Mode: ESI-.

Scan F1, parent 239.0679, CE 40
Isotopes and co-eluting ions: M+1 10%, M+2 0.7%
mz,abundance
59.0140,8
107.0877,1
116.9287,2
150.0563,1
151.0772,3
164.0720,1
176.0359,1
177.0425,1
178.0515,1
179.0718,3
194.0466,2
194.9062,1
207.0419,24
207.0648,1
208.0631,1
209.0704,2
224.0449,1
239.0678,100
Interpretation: Ion formula C10H11N2O5-; adduct and structure open. Class: Phenols. Estimated probability 1.00. It comes off at 699 s.
Peak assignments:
  239.0678: precursor
  207.0419: C9H7N2O4-
  194.0466: C9H8NO4-
  178.0515: C9H8NO3-
  151.0772: C9H11O2-
  150.0563: C8H8NO2-
  59.0140: C2H3O2-

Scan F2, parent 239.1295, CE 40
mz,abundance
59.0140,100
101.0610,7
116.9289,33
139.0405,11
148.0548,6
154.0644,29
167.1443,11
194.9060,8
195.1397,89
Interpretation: Ion formula C13H19O4-; adduct and structure open. Estimated probability 0.99. It comes off at 714 s.
Peak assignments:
  195.1397: C12H19O2-
  167.1443: C11H19O-
  154.0644: C8H10O3-•
  139.0405: C7H7O3-
  101.0610: C5H9O2-
  59.0140: C2H3O2-

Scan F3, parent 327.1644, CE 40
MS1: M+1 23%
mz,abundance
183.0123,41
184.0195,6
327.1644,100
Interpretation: Likely formula C17H28O4S ([M-H]-, ion C17H27O4S-). Class: Benzene and substituted derivatives. Estimated probability 0.99. It comes off at 739 s.
Peak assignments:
  327.1644: precursor
  183.0123: C8H7O3S-

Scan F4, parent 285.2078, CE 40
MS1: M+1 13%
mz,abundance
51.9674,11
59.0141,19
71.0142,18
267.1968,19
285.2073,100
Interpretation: Ion formula C16H29O4-; adduct and structure open. Estimated probability 0.99. It comes off at 764 s.
Peak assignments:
  285.2073: precursor
  267.1968: C16H27O3-
  71.0142: C3H3O2-
  59.0141: C2H3O2-

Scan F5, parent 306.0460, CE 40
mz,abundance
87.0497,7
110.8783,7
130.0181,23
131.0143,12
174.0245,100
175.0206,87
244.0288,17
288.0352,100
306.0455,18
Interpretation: Level 4: C14H11ClFN3O2 | [M-H]-. It comes off at 770 s.
Peak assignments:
  306.0455: precursor
  288.0352: C14H8ClFN3O-
  244.0288: C12H7ClN3O-
  174.0245: C6H6ClFN3-
  130.0181: C4H5ClN3-

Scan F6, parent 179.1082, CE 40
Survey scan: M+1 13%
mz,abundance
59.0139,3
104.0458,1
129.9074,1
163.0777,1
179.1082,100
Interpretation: Ion formula C11H15O2-; adduct and structure open. Estimated probability 0.98. It comes off at 771 s.
Peak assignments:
  179.1082: precursor
  163.0777: C10H11O2-
  59.0139: C2H3O2-

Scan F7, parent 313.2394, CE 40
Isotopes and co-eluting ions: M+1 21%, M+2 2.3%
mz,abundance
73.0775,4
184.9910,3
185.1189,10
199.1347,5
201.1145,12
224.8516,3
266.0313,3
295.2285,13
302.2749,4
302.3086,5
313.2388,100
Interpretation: Likely formula C18H34O4 ([M-H]-, ion C18H33O4-). Class: Fatty Acyls. Estimated probability 0.96. It comes off at 771 s.
Peak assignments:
  313.2388: precursor
  295.2285: C18H31O3-
  201.1145: C10H17O4-
  199.1347: C11H19O3-
  185.1189: C10H17O3-

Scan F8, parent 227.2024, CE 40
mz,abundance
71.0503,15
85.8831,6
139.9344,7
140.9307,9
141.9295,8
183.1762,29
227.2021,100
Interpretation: Likely formula C14H28O2 ([M-H]-, ion C14H27O2-). Class: Fatty Acyls. Estimated probability 0.98. It comes off at 774 s.
Peak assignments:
  227.2021: precursor
  183.1762: C12H23O-
  71.0503: C4H7O-
Possible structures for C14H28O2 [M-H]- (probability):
  0.26 Myristic acid, CCCCCCCCCCCCCC(=O)O
  0.03 2-hydroxytetradecan-3-one, CCCCCCCCCCCC(=O)C(C)O
  0.71 none of these

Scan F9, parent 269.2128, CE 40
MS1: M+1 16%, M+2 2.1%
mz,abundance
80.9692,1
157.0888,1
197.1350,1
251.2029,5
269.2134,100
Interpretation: Ion formula C16H29O3-; adduct and structure open. Estimated probability 0.98. It comes off at 779 s.
Peak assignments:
  269.2134: precursor
  251.2029: C16H27O2-

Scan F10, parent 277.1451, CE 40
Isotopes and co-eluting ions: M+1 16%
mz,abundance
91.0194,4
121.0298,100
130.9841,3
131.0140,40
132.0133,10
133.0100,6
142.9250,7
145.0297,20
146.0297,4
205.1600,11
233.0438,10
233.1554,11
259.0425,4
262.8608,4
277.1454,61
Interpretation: Likely formula C16H22O4 ([M-H]-, ion C16H21O4-). Class: Benzene and substituted derivatives. Estimated probability 0.99. It comes off at 780 s.
Peak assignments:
  277.1454: precursor
  233.1554: C15H21O2-
  205.1600: C14H21O-
  145.0297: C9H5O2-
  121.0298: C7H5O2-
Possible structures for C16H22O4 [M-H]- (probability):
  0.29 Mono(2-ethylhexyl) terephthalate, CCCCC(CC)COC(=O)c1ccc(C(=O)O)cc1
  0.05 3-(2-ethylhexoxycarbonyl)benzoic acid, CCCCC(CC)COC(=O)c1cccc(C(=O)O)c1
  0.04 4-octoxycarbonylbenzoic acid, CCCCCCCCOC(=O)c1ccc(C(=O)O)cc1
  0.62 none of these

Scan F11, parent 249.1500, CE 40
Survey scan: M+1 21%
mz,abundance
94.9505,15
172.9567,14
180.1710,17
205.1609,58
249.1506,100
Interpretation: Ion formula C15H21O3-; adduct and structure open. Estimated probability 0.95. It comes off at 786 s.
Peak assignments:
  249.1506: precursor
  205.1609: C14H21O-
Possible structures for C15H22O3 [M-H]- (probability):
  0.12 3,5-Di-Tert-Butyl-4-Hydroxybenzoic Acid, CC(C)(C)c1cc(C(=O)O)cc(C(C)(C)C)c1O
  0.88 none of these

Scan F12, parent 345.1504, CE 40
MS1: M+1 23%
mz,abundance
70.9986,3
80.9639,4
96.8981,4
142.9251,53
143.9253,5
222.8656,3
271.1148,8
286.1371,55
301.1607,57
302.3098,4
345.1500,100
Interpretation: Ion formula C23H21O3-; adduct and structure open. Estimated probability 0.97. It comes off at 796 s.
Peak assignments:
  345.1500: precursor
  301.1607: C22H21O-
  286.1371: C21H18O-•

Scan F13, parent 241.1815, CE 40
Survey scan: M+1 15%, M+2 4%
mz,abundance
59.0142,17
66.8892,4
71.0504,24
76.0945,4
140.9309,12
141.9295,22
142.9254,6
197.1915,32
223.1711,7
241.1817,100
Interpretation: Likely formula C14H26O3 ([M-H]-, ion C14H25O3-). Estimated probability 0.93. It comes off at 799 s.
Peak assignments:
  241.1817: precursor
  223.1711: C14H23O2-
  197.1915: C13H25O-
  71.0504: C4H7O-
  59.0142: C2H3O2-
Possible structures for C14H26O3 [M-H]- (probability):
  0.07 4-keto myristic acid, CCCCCCCCCCC(=O)CCC(=O)O
  0.03 12-oxotetradecanoic acid, CCC(=O)CCCCCCCCCCC(=O)O
  0.90 none of these

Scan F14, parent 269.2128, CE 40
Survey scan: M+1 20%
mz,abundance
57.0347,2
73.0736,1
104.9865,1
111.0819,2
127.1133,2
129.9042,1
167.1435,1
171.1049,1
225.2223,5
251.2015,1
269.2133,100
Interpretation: Ion formula C16H29O3-; adduct and structure open. Class: Fatty Acyls. Estimated probability 1.00. It comes off at 800 s.
Peak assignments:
  269.2133: precursor
  251.2015: C16H27O2-
  225.2223: C15H29O-
  127.1133: C8H15O-
  111.0819: C7H11O-
  57.0347: C3H5O-

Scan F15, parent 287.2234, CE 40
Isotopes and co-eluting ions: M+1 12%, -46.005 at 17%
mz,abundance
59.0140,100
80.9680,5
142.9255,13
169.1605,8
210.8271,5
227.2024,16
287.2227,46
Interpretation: Ion formula C16H31O4-; adduct and structure open. Estimated probability 1.00. It comes off at 801 s.
Peak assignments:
  287.2227: precursor
  227.2024: C14H27O2-
  169.1605: C11H21O-
  59.0140: C2H3O2-

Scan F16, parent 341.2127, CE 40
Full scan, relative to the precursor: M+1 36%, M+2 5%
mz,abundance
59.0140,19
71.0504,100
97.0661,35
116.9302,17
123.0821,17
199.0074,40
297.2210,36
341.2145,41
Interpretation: Likely formula C22H30O3 ([M-H]-, ion C22H29O3-). Estimated probability 0.95. It comes off at 801 s.
Peak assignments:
  341.2145: precursor
  123.0821: C8H11O-
  97.0661: C6H9O-
  71.0504: C4H7O-
  59.0140: C2H3O2-

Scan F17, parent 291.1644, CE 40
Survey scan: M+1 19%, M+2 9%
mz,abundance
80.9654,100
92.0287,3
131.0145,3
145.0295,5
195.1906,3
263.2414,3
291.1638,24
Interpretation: Ion formula C14H27O4S-; adduct and structure open. Estimated probability 0.98. It comes off at 811 s.
Peak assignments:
  291.1638: precursor
  80.9654: HO3S-

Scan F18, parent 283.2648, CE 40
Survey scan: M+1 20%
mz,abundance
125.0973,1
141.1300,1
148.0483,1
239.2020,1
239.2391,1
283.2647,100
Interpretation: Ion formula C18H35O2-; adduct and structure open. Class: Fatty Acyls. May be an in-source fragment. Estimated probability 0.99. It comes off at 816 s.
Peak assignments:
  283.2647: precursor
  239.2391: C16H31O-
  239.2020: C15H27O2-
  125.0973: C8H13O-

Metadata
Sample origin: Mus musculus
Instrument: Thermo Q Exactive HF hybrid Orbitrap
Material: anterior cingulate cortex
Genotype: FMR1 knockout
This injection: treatment: KO
Project: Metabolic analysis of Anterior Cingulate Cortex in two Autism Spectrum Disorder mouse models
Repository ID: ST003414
